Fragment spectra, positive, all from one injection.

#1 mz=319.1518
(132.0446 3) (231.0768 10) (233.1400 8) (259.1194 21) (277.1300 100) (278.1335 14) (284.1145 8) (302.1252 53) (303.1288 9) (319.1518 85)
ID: Tentative composition C14H19N6O3+. tR 1.9 min.
Peak assignments: 231.0768: C12H11N2O3+ (loss of C2H8N4) | 233.1400: C12H17N4O+ (loss of C2H2N2O2) | 259.1194: C13H15N4O2+ (loss of CH4N2O) | 277.1300: C13H17N4O3+ (loss of CH2N2) | 284.1145: C14H14N5O2+ (loss of H2O + NH3) | 302.1252: C14H16N5O3+ (loss of NH3) | 319.1518: C14H19N6O3+ precursor

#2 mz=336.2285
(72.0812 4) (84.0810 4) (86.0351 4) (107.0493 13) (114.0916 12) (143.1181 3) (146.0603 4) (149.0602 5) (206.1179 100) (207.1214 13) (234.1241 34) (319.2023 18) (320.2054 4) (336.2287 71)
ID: Likely formula C18H29N3O3 ([M+H]+, ion C18H30N3O3+). tR 2.0 min.
Peak assignments: 72.0812: C4H10N+ | 107.0493: C7H7O+ | 114.0916: C6H12NO+ | 146.0603: C9H8NO+ | 149.0602: C9H9O2+ | 206.1179: C12H16NO2+ | 234.1241: C12H16N3O2+ | 319.2023: C18H27N2O3+ (loss of NH3) | 336.2287: C18H30N3O3+ precursor
Structure candidates for C18H29N3O3 [M+H]+, most likely first: CC(=O)NCCCCNCCCNC(=O)CCc1ccc(O)cc1 (in silico): 0.20 | not listed: 0.80

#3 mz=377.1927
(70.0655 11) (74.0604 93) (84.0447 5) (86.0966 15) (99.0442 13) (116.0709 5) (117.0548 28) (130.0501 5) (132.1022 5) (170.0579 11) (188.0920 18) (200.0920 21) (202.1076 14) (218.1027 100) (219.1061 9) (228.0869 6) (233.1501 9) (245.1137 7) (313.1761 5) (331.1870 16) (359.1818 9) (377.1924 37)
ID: Likely formula C16H28N2O8 ([M+H]+, ion C16H29N2O8+). tR 2.0 min.
Peak assignments: 70.0655: C4H8N+ | 74.0604: C3H8NO+ | 84.0447: C4H6NO+ | 86.0966: C5H12N+ | 99.0442: C5H7O2+ | 116.0709: C5H10NO2+ | 117.0548: C5H9O3+ | 130.0501: C5H8NO3+ | 132.1022: C6H14NO2+ | 170.0579: C8H10O4+• | 188.0920: C8H14NO4+ | 200.0920: C9H14NO4+ | 202.1076: C9H16NO4+ | 218.1027: C9H16NO5+ | 228.0869: C10H14NO5+ | 233.1501: C10H21N2O4+ | 245.1137: C10H17N2O5+ | 313.1761: C15H25N2O5+ (loss of CH2O2 + H2O) | 331.1870: C15H27N2O6+ (loss of CH2O2) | 359.1818: C16H27N2O7+ (loss of H2O) | 377.1924: C16H29N2O8+ precursor

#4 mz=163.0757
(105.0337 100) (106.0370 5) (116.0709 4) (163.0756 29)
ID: Composition C10H11O2+; not identified further. tR 2.1 min.
Peak assignments: 105.0337: C7H5O+ (loss of C3H6O) | 163.0756: C10H11O2+ precursor

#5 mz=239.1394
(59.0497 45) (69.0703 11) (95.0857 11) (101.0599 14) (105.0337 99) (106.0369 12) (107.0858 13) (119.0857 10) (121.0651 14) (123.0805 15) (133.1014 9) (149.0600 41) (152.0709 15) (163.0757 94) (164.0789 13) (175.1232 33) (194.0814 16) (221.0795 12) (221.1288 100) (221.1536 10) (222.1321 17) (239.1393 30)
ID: Composition C12H19N2O3+; not identified further. tR 2.1 min.
Peak assignments: 59.0497: C3H7O+ | 69.0703: C5H9+ | 95.0857: C7H11+ | 101.0599: C5H9O2+ | 105.0337: C7H5O+ | 107.0858: C8H11+ | 119.0857: C9H11+ | 121.0651: C8H9O+ | 123.0805: C8H11O+ | 133.1014: C10H13+ | 149.0600: C9H9O2+ (loss of C3H10N2O) | 152.0709: C8H10NO2+ (loss of C4H9NO) | 163.0757: C10H11O2+ (loss of C2H8N2O) | 175.1232: C11H15N2+ (loss of CH2O2 + H2O) | 194.0814: C10H12NO3+ (loss of C2H7N) | 221.1288: C12H17N2O2+ (loss of H2O) | 239.1393: C12H19N2O3+ precursor
Structure candidates for C12H15NO3 [M+NH4]+, most likely first: Carbofuran, CNC(=O)Oc1cccc2c1OC(C)(C)C2: 0.16 | not listed: 0.84

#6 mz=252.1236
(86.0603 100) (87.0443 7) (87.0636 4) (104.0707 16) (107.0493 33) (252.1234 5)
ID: Likely formula C13H17NO4 ([M+H]+, ion C13H18NO4+). tR 2.1 min.
Peak assignments: 86.0603: C4H8NO+ | 87.0443: C4H7O2+ | 104.0707: C4H10NO2+ | 107.0493: C7H7O+ | 252.1234: C13H18NO4+ precursor
Structure candidates for C13H17NO4 [M+H]+, most likely first: O=C(O)CCCNC(=O)CCc1ccc(O)cc1 (in silico): 0.21 | not listed: 0.79

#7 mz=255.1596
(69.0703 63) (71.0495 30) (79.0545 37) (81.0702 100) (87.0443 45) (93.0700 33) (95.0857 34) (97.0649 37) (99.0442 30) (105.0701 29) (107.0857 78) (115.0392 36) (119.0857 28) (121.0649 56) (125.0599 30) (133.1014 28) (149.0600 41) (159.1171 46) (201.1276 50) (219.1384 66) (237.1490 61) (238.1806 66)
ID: Formula only (level 4): ion C14H23O4+; adduct uncertain. tR 2.1 min.
Peak assignments: 69.0703: C5H9+ | 71.0495: C4H7O+ | 79.0545: C6H7+ | 81.0702: C6H9+ | 87.0443: C4H7O2+ | 93.0700: C7H9+ | 95.0857: C7H11+ | 97.0649: C6H9O+ | 99.0442: C5H7O2+ | 105.0701: C8H9+ | 107.0857: C8H11+ | 115.0392: C5H7O3+ | 119.0857: C9H11+ | 121.0649: C8H9O+ | 125.0599: C7H9O2+ | 133.1014: C10H13+ | 159.1171: C12H15+ (loss of C2H8O4) | 201.1276: C14H17O+ (loss of 3 H2O) | 219.1384: C14H19O2+ (loss of 2 H2O) | 237.1490: C14H21O3+ (loss of H2O)

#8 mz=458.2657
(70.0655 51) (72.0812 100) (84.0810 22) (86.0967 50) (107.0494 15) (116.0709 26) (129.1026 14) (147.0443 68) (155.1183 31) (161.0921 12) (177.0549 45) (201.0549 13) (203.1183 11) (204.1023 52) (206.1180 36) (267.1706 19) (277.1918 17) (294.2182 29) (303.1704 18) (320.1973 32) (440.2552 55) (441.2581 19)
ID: Likely formula C25H35N3O5 ([M+H]+, ion C25H36N3O5+). tR 2.2 min.
Peak assignments: 70.0655: C4H8N+ | 72.0812: C4H10N+ | 84.0810: C5H10N+ | 86.0967: C5H12N+ | 107.0494: C7H7O+ | 116.0709: C5H10NO2+ | 129.1026: C6H13N2O+ | 147.0443: C9H7O2+ | 155.1183: C8H15N2O+ | 161.0921: C6H13N2O3+ | 177.0549: C10H9O3+ | 201.0549: C12H9O3+ | 203.1183: C12H15N2O+ | 204.1023: C12H14NO2+ | 206.1180: C12H16NO2+ | 267.1706: C14H23N2O3+ | 277.1918: C16H25N2O2+ | 294.2182: C16H28N3O2+ | 303.1704: C17H23N2O3+ | 320.1973: C17H26N3O3+ | 440.2552: C25H34N3O4+ (loss of H2O)

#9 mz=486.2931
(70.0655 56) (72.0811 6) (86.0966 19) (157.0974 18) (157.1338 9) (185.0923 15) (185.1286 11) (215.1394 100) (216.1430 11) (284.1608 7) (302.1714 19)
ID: Likely formula C22H39N5O7 ([M+H]+, ion C22H40N5O7+). tR 2.2 min.
Peak assignments: 70.0655: C4H8N+ | 72.0811: C4H10N+ | 86.0966: C5H12N+ | 157.0974: C7H13N2O2+ | 157.1338: C8H17N2O+ | 185.0923: C8H13N2O3+ | 185.1286: C9H17N2O2+ | 215.1394: C10H19N2O3+ | 284.1608: C13H22N3O4+ | 302.1714: C13H24N3O5+
Structure candidates for C22H39N5O7 [M+H]+, most likely first: CC(C)CC(NC(=O)C(C)N)C(=O)NC(CO)C(=O)N1CCCC1C(=O)NC(C(=O)O)C(C)C (in silico): 0.06 | CC(C)CC(N)C(=O)NC(C)C(=O)NC(CO)C(=O)N1CCCC1C(=O)NC(C(=O)O)C(C)C (in silico): 0.06 | not listed: 0.88

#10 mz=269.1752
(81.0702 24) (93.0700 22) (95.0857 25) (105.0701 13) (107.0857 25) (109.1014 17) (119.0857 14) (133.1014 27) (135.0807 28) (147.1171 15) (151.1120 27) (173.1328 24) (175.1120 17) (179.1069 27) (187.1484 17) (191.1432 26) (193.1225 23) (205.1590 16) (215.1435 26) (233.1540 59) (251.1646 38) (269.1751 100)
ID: Composition C15H25O4+; not identified further. tR 2.2 min.
Peak assignments: 81.0702: C6H9+ | 93.0700: C7H9+ | 95.0857: C7H11+ | 105.0701: C8H9+ | 107.0857: C8H11+ | 109.1014: C8H13+ | 119.0857: C9H11+ | 133.1014: C10H13+ | 135.0807: C9H11O+ | 147.1171: C11H15+ | 151.1120: C10H15O+ | 173.1328: C13H17+ (loss of C2H8O4) | 175.1120: C12H15O+ (loss of C3H10O3) | 179.1069: C11H15O2+ (loss of C4H10O2) | 187.1484: C14H19+ (loss of CH6O4) | 191.1432: C13H19O+ (loss of C2H6O3) | 193.1225: C12H17O2+ (loss of C3H8O2) | 205.1590: C14H21O+ (loss of CH2O2 + H2O) | 215.1435: C15H19O+ (loss of 3 H2O) | 233.1540: C15H21O2+ (loss of 2 H2O) | 251.1646: C15H23O3+ (loss of H2O) | 269.1751: C15H25O4+ precursor

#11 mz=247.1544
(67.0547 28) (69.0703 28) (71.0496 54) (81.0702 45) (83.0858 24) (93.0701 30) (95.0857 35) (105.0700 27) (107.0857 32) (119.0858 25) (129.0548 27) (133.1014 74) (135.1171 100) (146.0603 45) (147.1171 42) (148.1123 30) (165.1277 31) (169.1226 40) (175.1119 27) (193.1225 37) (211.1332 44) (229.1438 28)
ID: Likely formula C12H22O5 ([M+H]+, ion C12H23O5+). tR 2.3 min.
Peak assignments: 67.0547: C5H7+ | 69.0703: C5H9+ | 71.0496: C4H7O+ | 81.0702: C6H9+ | 83.0858: C6H11+ | 93.0701: C7H9+ | 95.0857: C7H11+ | 105.0700: C8H9+ | 107.0857: C8H11+ | 119.0858: C9H11+ | 129.0548: C6H9O3+ | 133.1014: C10H13+ | 135.1171: C10H15+ | 147.1171: C11H15+ | 165.1277: C11H17O+ (loss of CH6O4) | 169.1226: C10H17O2+ (loss of C2H6O3) | 175.1119: C12H15O+ (loss of H8O4) | 193.1225: C12H17O2+ (loss of 3 H2O) | 211.1332: C12H19O3+ (loss of 2 H2O) | 229.1438: C12H21O4+ (loss of H2O)

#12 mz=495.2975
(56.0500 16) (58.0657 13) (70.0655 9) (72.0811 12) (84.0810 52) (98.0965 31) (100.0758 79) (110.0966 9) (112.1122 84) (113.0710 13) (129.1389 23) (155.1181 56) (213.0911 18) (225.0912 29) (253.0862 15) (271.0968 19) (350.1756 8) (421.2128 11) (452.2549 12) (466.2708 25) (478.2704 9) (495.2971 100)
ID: Likely formula C28H38N4O4 ([M+H]+, ion C28H39N4O4+). tR 2.3 min.
Peak assignments: 56.0500: C3H6N+ | 58.0657: C3H8N+ | 70.0655: C4H8N+ | 72.0811: C4H10N+ | 84.0810: C5H10N+ | 98.0965: C6H12N+ | 100.0758: C5H10NO+ | 110.0966: C7H12N+ | 112.1122: C7H14N+ | 113.0710: C5H9N2O+ | 129.1389: C7H17N2+ | 155.1181: C8H15N2O+ | 213.0911: C14H13O2+ | 225.0912: C15H13O2+ | 253.0862: C16H13O3+ | 271.0968: C16H15O4+ | 350.1756: C22H24NO3+ | 421.2128: C25H29N2O4+ (loss of C3H10N2) | 452.2549: C26H34N3O4+ (loss of C2H5N) | 466.2708: C27H36N3O4+ (loss of CH3N) | 478.2704: C28H36N3O4+ (loss of NH3) | 495.2971: C28H39N4O4+ precursor
Structure candidates for C28H38N4O4 [M+H]+, most likely first: O=C1CC2NCCCNCCCCN(CCCN1)C(=O)CCc1ccc(O)c(c1)Oc1ccc2cc1 (in silico): 0.17 | O=C1CC2NCCCNCCCCN(CCCN1)C(=O)C(Cc1ccc(O)cc1)c1cc2ccc1O (in silico): 0.03 | not listed: 0.80

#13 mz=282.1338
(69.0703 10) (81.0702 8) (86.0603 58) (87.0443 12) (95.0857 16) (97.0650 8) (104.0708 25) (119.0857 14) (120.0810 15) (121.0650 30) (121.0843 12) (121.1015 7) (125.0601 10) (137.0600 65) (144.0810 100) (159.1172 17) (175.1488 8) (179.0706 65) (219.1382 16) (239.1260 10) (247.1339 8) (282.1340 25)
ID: Likely formula C14H19NO5 ([M+H]+, ion C14H20NO5+). tR 2.3 min.
Peak assignments: 69.0703: C5H9+ | 81.0702: C6H9+ | 86.0603: C4H8NO+ | 87.0443: C4H7O2+ | 95.0857: C7H11+ | 97.0650: C6H9O+ | 104.0708: C4H10NO2+ | 119.0857: C9H11+ | 120.0810: C8H10N+ | 121.0650: C8H9O+ | 125.0601: C7H9O2+ | 137.0600: C8H9O2+ | 144.0810: C10H10N+ | 159.1172: C12H15+ | 175.1488: C13H19+ | 179.0706: C10H11O3+ | 282.1340: C14H20NO5+ precursor
Structure candidates for C14H19NO5 [M+H]+, most likely first: COc1cc(CCC(=O)NCCCC(=O)O)ccc1O: 0.44 | not listed: 0.56

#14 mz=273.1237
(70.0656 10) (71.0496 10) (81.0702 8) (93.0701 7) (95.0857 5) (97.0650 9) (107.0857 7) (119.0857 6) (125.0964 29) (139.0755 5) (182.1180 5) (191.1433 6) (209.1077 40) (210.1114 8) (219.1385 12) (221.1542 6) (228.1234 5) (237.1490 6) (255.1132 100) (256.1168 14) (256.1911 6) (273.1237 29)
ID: Likely formula C15H16N2O3 ([M+H]+, ion C15H17N2O3+). tR 2.3 min.
Peak assignments: 70.0656: C4H8N+ | 71.0496: C4H7O+ | 81.0702: C6H9+ | 93.0701: C7H9+ | 95.0857: C7H11+ | 97.0650: C6H9O+ | 107.0857: C8H11+ | 119.0857: C9H11+ | 125.0964: C8H13O+ | 139.0755: C8H11O2+ | 209.1077: C14H13N2+ (loss of CH2O2 + H2O) | 255.1132: C15H15N2O2+ (loss of H2O) | 273.1237: C15H17N2O3+ precursor

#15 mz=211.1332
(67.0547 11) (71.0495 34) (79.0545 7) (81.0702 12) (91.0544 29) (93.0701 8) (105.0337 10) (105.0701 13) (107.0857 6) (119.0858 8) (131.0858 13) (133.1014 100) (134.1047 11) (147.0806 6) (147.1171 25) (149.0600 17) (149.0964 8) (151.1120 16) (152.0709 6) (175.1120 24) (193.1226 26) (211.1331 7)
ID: Composition C12H19O3+; not identified further. tR 2.3 min.
Peak assignments: 67.0547: C5H7+ | 71.0495: C4H7O+ | 79.0545: C6H7+ | 81.0702: C6H9+ | 91.0544: C7H7+ | 93.0701: C7H9+ | 105.0337: C7H5O+ | 105.0701: C8H9+ | 107.0857: C8H11+ | 119.0858: C9H11+ (loss of C3H8O3) | 131.0858: C10H11+ (loss of C2H8O3) | 133.1014: C10H13+ (loss of C2H6O3) | 147.0806: C10H11O+ (loss of C2H8O2) | 147.1171: C11H15+ (loss of CH2O2 + H2O) | 149.0600: C9H9O2+ (loss of C3H10O) | 149.0964: C10H13O+ (loss of C2H6O2) | 151.1120: C10H15O+ (loss of C2H4O2) | 175.1120: C12H15O+ (loss of 2 H2O) | 193.1226: C12H17O2+ (loss of H2O) | 211.1331: C12H19O3+ precursor

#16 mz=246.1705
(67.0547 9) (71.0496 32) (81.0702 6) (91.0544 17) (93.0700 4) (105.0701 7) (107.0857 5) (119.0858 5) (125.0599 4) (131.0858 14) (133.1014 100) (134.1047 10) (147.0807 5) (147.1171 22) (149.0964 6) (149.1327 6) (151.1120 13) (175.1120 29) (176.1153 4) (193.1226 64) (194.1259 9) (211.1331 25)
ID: Composition C12H24NO4+; not identified further. tR 2.3 min.
Peak assignments: 67.0547: C5H7+ | 71.0496: C4H7O+ | 81.0702: C6H9+ | 91.0544: C7H7+ | 93.0700: C7H9+ | 105.0701: C8H9+ | 107.0857: C8H11+ | 119.0858: C9H11+ | 131.0858: C10H11+ | 133.1014: C10H13+ | 147.0807: C10H11O+ (loss of C2H13NO3) | 147.1171: C11H15+ (loss of CH9NO4) | 149.0964: C10H13O+ (loss of C2H11NO3) | 149.1327: C11H17+ (loss of CH7NO4) | 151.1120: C10H15O+ (loss of C2H9NO3) | 175.1120: C12H15O+ (loss of H9NO3) | 193.1226: C12H17O2+ (loss of 2 H2O + NH3) | 211.1331: C12H19O3+ (loss of H2O + NH3)

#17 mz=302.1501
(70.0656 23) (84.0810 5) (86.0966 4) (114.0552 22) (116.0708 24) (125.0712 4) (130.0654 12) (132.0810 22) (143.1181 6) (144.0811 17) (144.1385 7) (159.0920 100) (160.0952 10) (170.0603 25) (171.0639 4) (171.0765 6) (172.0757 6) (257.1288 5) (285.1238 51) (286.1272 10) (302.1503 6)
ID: C16H19N3O3, [M+H]+: trp-pro or an isomer (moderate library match). NC(Cc1c[nH]c2ccccc12)C(=O)N1CCCC1C(=O)O. tR 2.3 min.
Peak assignments: 132.0810: C9H10N+ | 144.0811: C10H10N+ | 159.0920: C10H11N2+ | 170.0603: C11H8NO+ | 257.1288: C15H17N2O2+ (loss of CH3NO) | 285.1238: C16H17N2O3+ (loss of NH3) | 302.1503: C16H20N3O3+ precursor

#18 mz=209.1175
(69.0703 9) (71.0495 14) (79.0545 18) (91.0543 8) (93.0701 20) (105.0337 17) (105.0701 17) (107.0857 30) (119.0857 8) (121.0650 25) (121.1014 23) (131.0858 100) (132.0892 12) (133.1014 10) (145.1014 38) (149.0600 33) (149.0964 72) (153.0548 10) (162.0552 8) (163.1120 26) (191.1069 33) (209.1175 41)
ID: Composition C12H17O3+; not identified further. tR 2.4 min.
Peak assignments: 69.0703: C5H9+ | 71.0495: C4H7O+ | 79.0545: C6H7+ | 91.0543: C7H7+ | 93.0701: C7H9+ | 105.0337: C7H5O+ | 105.0701: C8H9+ | 107.0857: C8H11+ | 119.0857: C9H11+ (loss of C3H6O3) | 121.0650: C8H9O+ (loss of C4H8O2) | 131.0858: C10H11+ (loss of C2H6O3) | 133.1014: C10H13+ (loss of C2H4O3) | 145.1014: C11H13+ (loss of CH2O2 + H2O) | 149.0600: C9H9O2+ (loss of C3H8O) | 149.0964: C10H13O+ (loss of C2H4O2) | 153.0548: C8H9O3+ (loss of C4H8) | 163.1120: C11H15O+ (loss of CH2O2) | 191.1069: C12H15O2+ (loss of H2O) | 209.1175: C12H17O3+ precursor

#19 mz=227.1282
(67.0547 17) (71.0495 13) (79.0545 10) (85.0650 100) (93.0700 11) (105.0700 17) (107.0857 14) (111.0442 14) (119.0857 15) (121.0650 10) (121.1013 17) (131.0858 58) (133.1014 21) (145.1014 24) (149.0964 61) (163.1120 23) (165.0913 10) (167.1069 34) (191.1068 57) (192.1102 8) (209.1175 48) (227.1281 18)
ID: Level 3: C12H18O4 | [M+H]+ | 12-hydroxyjasmonic acid or isomer | C1CC(CC(=O)O)C(CC=CCCO)C1=O. tR 2.4 min.
Peak assignments: 67.0547: C5H7+ | 71.0495: C4H7O+ | 79.0545: C6H7+ | 85.0650: C5H9O+ | 93.0700: C7H9+ | 105.0700: C8H9+ | 111.0442: C6H7O2+ | 119.0857: C9H11+ | 131.0858: C10H11+ (loss of C2H8O4) | 145.1014: C11H13+ (loss of CH6O4) | 149.0964: C10H13O+ (loss of C2H6O3) | 163.1120: C11H15O+ (loss of CH2O2 + H2O) | 165.0913: C10H13O2+ (loss of C2H6O2) | 167.1069: C10H15O2+ (loss of C2H4O2) | 191.1068: C12H15O2+ (loss of 2 H2O) | 209.1175: C12H17O3+ (loss of H2O) | 227.1281: C12H19O4+ precursor

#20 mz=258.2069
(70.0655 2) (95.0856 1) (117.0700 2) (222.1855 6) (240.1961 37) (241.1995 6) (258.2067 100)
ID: Composition C14H28NO3+; not identified further. tR 2.4 min.
Peak assignments: 70.0655: C4H8N+ | 117.0700: C9H9+ | 222.1855: C14H24NO+ (loss of 2 H2O) | 240.1961: C14H26NO2+ (loss of H2O) | 258.2067: C14H28NO3+ precursor

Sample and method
Organism: Mus musculus
MS platform: Q Exactive
Material: feces
Method: C18 positive mode DDA Q Exactive
Data set: Maternal Infant Mouse Antibiotics
Tags: antibiotics, milk
